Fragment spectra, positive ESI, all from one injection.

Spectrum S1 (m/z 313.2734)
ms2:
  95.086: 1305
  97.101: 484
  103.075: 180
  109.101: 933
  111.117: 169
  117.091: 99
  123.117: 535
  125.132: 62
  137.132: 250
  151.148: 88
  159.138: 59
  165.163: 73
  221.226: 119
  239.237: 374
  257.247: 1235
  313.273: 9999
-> The ion is C19H37O3+. Likely class: Glycerolipids. Estimated probability 1.00. Elutes at 21.7 min.
Annotated peaks: 95.086 C7H11+ | 97.101 C7H13+ | 103.075 C5H11O2+ | 109.101 C8H13+ | 111.117 C8H15+ | 117.091 C6H13O2+ | 123.117 C9H15+ | 125.132 C9H17+ | 137.132 C10H17+ | 151.148 C11H19+ | 159.138 C9H19O2+ | 165.163 C12H21+ | 221.226 C16H29+ | 239.237 C16H31O+ | 257.247 C16H33O2+ | 313.273 C19H37O3+ precursor

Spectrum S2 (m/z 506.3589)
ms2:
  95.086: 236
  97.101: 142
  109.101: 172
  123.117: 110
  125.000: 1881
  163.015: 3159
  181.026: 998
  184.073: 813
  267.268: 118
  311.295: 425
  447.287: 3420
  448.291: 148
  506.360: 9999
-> [M+H]+ of LPC O-18:2, C26H52NO6P; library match, given at the level the spectrum supports. Class: ether lysophosphatidylcholine. Elutes at 21.4 min.
Annotated peaks: 125.000 C2H6O4P+ | 163.015 C5H8O4P+ | 181.026 C5H10O5P+ | 184.073 C5H15NO4P+ | 447.287 C23H44O6P+ | 506.360 C26H53NO6P+ precursor

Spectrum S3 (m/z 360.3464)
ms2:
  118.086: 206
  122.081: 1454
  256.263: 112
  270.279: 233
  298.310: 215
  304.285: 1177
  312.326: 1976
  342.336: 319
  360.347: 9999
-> The ion is C21H46NO3+. Likely class: Organonitrogen compounds. Estimated probability 0.94. Elutes at 21.6 min.
Annotated peaks: 118.086 C5H12NO2+ | 122.081 C4H12NO3+ | 256.263 C16H34NO+ | 270.279 C17H36NO+ | 298.310 C19H40NO+ | 304.285 C17H38NO3+ | 312.326 C20H42NO+ | 342.336 C21H44NO2+ | 360.347 C21H46NO3+ precursor
Structure candidates for C21H46NO3 [M]+, most likely first: CCCCCCCCCCCCCCCCC[N+](O)(CCO)CCO (in silico), p=15% | other, p=85%

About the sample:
Organism or sample type: Homo sapiens
Mass spectrometer: LTQ Orbitrap Velos
Preparation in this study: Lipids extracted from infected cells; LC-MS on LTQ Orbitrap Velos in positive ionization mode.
Material: cells
Time: 0 h post-infection
Dose: MOI 5
Method: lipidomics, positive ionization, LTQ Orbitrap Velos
Strain: 2B4
Treatment: icSARS-CoV delta ORF6 mutant infection
Dataset: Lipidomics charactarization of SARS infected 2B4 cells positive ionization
Keywords: proteomics
